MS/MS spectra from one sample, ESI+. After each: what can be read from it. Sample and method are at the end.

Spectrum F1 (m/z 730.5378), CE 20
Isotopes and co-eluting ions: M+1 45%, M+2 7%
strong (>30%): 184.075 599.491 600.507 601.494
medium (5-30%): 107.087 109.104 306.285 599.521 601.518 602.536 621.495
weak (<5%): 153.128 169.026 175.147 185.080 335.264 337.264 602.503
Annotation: PC 32:2, C40H76NO8P, [M+H]+; phosphatidylcholine by its class-specific fragments. RT = 235 s.
Peak formulas, by exact mass: 600.507 C35H71NO4P+; 601.494 C35H70O5P+; 601.518 C39H69O4+

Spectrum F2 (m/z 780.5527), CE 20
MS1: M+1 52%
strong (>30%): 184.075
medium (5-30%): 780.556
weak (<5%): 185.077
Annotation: Likely formula C44H78NO8P ([M+H]+, ion C44H79NO8P+). Estimated probability 1.00. RT = 236 s

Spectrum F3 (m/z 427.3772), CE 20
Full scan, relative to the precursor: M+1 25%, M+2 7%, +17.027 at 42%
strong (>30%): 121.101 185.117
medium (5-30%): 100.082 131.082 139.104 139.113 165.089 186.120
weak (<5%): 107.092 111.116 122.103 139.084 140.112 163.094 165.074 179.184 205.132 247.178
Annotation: Likely formula C26H50O4 ([M+H]+, ion C26H51O4+). Estimated probability 0.96. RT = 236 s.
Peak formulas, by exact mass: 121.101 C9H13+; 139.113 C9H15O+; 185.117 C10H17O3+
Possible structures for C26H50O4 [M+H]+ (probability): 0.08 bis (2ethylhexyl) sebacate, CCCCC(CC)COC(=O)CCCCCCCCC(=O)OCC(CC)CCCC; 0.05 Dioctyl sebacate, CCCCCCCCOC(=O)CCCCCCCCC(=O)OCCCCCCCC; 0.87 other

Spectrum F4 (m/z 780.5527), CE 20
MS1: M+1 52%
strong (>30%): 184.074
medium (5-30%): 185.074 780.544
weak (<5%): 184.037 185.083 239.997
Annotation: [M+H]+ of PC 36:5, C44H78NO8P (rule-based lipid annotation). RT = 236 s.
Peak formulas, by exact mass: 184.074 C5H15NO4P+

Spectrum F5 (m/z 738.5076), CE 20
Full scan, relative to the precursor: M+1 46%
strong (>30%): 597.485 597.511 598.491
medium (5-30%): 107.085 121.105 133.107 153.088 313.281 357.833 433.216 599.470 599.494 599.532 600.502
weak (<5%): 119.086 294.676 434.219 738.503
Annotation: Fragments are those of a phosphatidylethanolamine. Mass fits PE 36:5, C41H72NO8P, as [M+H]+. Sum composition; the individual chains are not resolved. RT = 237 s.
Peak formulas, by exact mass: 107.085 C8H11+; 598.491 C35H69NO4P+; 600.502 C38H66NO4+; 738.503 precursor

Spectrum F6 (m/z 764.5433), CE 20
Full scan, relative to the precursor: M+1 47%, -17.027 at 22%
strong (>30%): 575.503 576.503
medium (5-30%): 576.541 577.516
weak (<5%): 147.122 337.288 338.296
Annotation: Lipid: PG 34:2 (C40H75O10P, [M+NH4]+). RT = 237 s.
Peak formulas, by exact mass: 575.503 C37H67O4+

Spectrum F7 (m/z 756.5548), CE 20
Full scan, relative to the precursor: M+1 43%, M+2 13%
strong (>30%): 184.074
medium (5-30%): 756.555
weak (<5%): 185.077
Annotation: Likely formula C42H78NO8P ([M+H]+, ion C42H79NO8P+). Class: Glycerophospholipids. Estimated probability 0.98. RT = 239 s

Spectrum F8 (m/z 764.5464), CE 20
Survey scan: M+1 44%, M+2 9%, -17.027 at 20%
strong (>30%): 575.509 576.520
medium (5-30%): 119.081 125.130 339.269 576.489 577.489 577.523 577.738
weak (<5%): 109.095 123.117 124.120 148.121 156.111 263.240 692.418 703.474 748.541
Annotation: Composition C40H79NO10P+; not identified further. Estimated probability 0.98. RT = 239 s.
Peak formulas, by exact mass: 576.520 C33H70NO6+

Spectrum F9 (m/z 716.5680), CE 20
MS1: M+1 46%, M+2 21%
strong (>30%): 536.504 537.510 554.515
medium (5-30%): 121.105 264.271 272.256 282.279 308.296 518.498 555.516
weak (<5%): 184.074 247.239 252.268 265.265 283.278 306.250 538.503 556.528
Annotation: Likely formula C40H77NO9 ([M+H]+, ion C40H78NO9+). Class: Sphingolipids. Estimated probability 0.98. RT = 241 s.
Peak formulas, by exact mass: 272.256 C16H34NO2+; 282.279 C18H36NO+; 308.296 C20H38NO+; 536.504 C34H66NO3+; 554.515 C34H68NO4+

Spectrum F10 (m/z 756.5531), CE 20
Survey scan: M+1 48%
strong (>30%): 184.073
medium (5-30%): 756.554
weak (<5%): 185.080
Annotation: Likely formula C42H78NO8P ([M+H]+, ion C42H79NO8P+). Class: Glycerophospholipids. Estimated probability 0.98. RT = 242 s.
Peak formulas, by exact mass: 184.073 C5H15NO4P+; 756.554 precursor

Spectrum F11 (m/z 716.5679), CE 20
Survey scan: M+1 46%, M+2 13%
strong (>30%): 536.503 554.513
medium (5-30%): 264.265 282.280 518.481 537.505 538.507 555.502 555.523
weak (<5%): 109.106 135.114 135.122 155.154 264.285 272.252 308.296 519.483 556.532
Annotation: Likely formula C40H77NO9 ([M+H]+, ion C40H78NO9+). Class: Sphingolipids. Estimated probability 0.95. RT = 242 s.
Peak formulas, by exact mass: 282.280 C18H36NO+; 518.481 C30H64NO5+; 536.503 C34H66NO3+; 554.513 C34H68NO4+; 556.532 C34H70NO4+

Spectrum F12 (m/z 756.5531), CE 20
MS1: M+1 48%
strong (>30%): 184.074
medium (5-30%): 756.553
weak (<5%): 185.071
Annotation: phosphatidylcholine; PC 34:3; C42H78NO8P; [M+H]+. RT = 243 s.
Peak formulas, by exact mass: 184.074 C5H15NO4P+; 756.553 precursor

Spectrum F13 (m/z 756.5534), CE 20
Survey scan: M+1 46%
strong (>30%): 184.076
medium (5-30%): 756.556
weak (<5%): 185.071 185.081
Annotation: Likely formula C42H78NO8P ([M+H]+, ion C42H79NO8P+). Estimated probability 0.98. RT = 244 s.
Peak formulas, by exact mass: 184.076 C12H10NO+; 756.556 precursor

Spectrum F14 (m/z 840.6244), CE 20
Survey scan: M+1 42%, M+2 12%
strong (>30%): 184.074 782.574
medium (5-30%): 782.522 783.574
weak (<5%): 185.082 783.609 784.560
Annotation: No confident match or formula. RT = 244 s

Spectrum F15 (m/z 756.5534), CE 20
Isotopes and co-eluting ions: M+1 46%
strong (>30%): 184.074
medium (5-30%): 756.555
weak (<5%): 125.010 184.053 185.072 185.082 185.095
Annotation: Lipid: PC 34:3 (C42H78NO8P, [M+H]+). RT = 245 s

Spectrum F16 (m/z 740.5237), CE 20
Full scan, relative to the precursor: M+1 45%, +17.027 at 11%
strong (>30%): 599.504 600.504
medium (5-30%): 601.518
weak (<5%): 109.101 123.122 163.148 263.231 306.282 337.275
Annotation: Lipid: PE 36:4 (C41H74NO8P, [M+H]+). RT = 246 s.
Peak formulas, by exact mass: 599.504 C39H67O4+; 601.518 C39H69O4+

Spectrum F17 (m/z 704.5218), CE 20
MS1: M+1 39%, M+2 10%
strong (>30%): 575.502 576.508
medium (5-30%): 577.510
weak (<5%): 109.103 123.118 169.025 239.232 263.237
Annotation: Composition C38H75NO8P+; not identified further. Class: Glycerophospholipids. Estimated probability 0.99. RT = 246 s.
Peak formulas, by exact mass: 169.025 C4H10O5P+; 575.502 C37H67O4+

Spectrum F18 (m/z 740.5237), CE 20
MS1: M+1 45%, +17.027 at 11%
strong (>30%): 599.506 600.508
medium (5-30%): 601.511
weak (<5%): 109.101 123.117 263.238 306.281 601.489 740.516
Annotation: Fragments are those of a phosphatidylethanolamine. Mass fits PE 36:4, C41H74NO8P, as [M+H]+. RT = 247 s.
Peak formulas, by exact mass: 599.506 C39H67O4+; 740.516 precursor

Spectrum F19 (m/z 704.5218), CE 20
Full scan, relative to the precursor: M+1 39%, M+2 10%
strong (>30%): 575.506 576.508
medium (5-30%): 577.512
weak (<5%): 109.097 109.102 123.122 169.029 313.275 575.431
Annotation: Composition C38H75NO8P+; not identified further. Class: Glycerophospholipids. Estimated probability 0.99. RT = 247 s.
Peak formulas, by exact mass: 575.506 C37H67O4+

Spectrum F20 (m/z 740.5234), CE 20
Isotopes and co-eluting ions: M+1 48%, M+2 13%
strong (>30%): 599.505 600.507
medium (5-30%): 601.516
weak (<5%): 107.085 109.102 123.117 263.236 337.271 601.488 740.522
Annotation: phosphatidylethanolamine; PE 36:4; C41H74NO8P; [M+H]+. RT = 248 s.
Peak formulas, by exact mass: 263.236 C18H31O+; 599.505 C39H67O4+; 740.522 precursor

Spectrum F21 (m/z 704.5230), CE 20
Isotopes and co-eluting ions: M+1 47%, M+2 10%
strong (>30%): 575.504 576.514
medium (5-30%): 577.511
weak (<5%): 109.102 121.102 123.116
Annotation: Composition C38H75NO8P+; not identified further. Estimated probability 0.99. RT = 249 s.
Peak formulas, by exact mass: 575.504 C37H67O4+; 576.514 C33H71NO4P+

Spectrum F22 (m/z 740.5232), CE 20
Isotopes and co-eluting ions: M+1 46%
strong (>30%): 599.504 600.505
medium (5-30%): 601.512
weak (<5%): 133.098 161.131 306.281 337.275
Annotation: Fragments are those of a phosphatidylethanolamine. Mass fits PE 36:4, C41H74NO8P, as [M+H]+. RT = 250 s.
Peak formulas, by exact mass: 599.504 C39H67O4+

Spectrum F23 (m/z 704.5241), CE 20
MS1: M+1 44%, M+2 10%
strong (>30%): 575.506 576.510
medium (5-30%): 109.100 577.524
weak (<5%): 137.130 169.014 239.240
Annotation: Composition C38H75NO8P+; not identified further. Estimated probability 0.99. RT = 250 s.
Peak formulas, by exact mass: 575.506 C37H67O4+; 577.524 C37H69O4+

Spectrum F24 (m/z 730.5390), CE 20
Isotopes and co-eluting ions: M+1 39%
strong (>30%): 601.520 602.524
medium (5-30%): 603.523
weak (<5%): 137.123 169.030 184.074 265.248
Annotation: Composition C40H77NO8P+; not identified further. Estimated probability 0.90. RT = 250 s.
Peak formulas, by exact mass: 601.520 C39H69O4+; 602.524 C35H73NO4P+
Possible structures for C40H73O8P [M+NH4]+ (probability): 0.30 CCCCCC=CCC=CCCCCCCCC(=O)OC(COC(=O)CCCCCCCC=CCCCCCCCC)COP(=O)(O)OC; 0.70 other

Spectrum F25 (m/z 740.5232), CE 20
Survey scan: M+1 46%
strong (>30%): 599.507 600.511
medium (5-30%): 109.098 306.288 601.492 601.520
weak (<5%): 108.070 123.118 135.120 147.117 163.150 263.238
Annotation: PE 36:4, C41H74NO8P, [M+H]+; phosphatidylethanolamine by its class-specific fragments. Only the total of carbons and double bonds is known. RT = 251 s.
Peak formulas, by exact mass: 599.507 C39H67O4+; 601.520 C39H69O4+

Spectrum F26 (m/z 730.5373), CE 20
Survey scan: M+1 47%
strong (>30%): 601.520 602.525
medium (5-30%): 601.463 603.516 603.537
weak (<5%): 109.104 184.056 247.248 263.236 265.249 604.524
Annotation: Composition C40H77NO8P+; not identified further. Estimated probability 0.90. RT = 252 s.
Peak formulas, by exact mass: 601.520 C39H69O4+; 603.537 C39H71O4+
Possible structures for C40H73O8P [M+NH4]+ (probability): 0.30 CCCCCC=CCC=CCCCCCCCC(=O)OC(COC(=O)CCCCCCCC=CCCCCCCCC)COP(=O)(O)OC; 0.70 other

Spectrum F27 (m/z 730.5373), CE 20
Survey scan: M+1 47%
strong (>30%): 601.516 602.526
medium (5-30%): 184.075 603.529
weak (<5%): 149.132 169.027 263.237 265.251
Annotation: Composition C40H77NO8P+; not identified further. Class: Glycerophospholipids. Estimated probability 0.90. RT = 253 s.
Peak formulas, by exact mass: 602.526 C35H73NO4P+
Possible structures for C40H73O8P [M+NH4]+ (probability): 0.30 CCCCCC=CCC=CCCCCCCCC(=O)OC(COC(=O)CCCCCCCC=CCCCCCCCC)COP(=O)(O)OC; 0.70 other

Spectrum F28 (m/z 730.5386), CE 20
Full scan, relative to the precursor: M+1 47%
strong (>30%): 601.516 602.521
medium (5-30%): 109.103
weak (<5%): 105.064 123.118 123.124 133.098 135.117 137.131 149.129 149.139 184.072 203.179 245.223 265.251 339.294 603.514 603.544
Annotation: Composition C40H77NO8P+; not identified further. Estimated probability 0.90. RT = 254 s.
Peak formulas, by exact mass: 109.103 C8H13+; 601.516 C39H69O4+

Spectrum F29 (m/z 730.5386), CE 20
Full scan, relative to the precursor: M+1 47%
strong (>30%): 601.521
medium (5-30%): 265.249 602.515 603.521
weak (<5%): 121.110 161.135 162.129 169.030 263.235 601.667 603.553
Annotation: Composition C40H77NO8P+; not identified further. Estimated probability 0.90. RT = 255 s.
Peak formulas, by exact mass: 162.129 C11H16N+; 601.521 C39H69O4+; 602.515 C38H68NO4+
Possible structures for C40H73O8P [M+NH4]+ (probability): 0.30 CCCCCC=CCC=CCCCCCCCC(=O)OC(COC(=O)CCCCCCCC=CCCCCCCCC)COP(=O)(O)OC; 0.70 other

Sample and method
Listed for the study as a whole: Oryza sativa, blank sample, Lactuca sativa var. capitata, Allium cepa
Acquired on: Waters Xevo G2 Q-Tof
Sample metadata: organism: Triticum aestivum; tissue: Endosperm; cultivar: Nanbu komugi
Title: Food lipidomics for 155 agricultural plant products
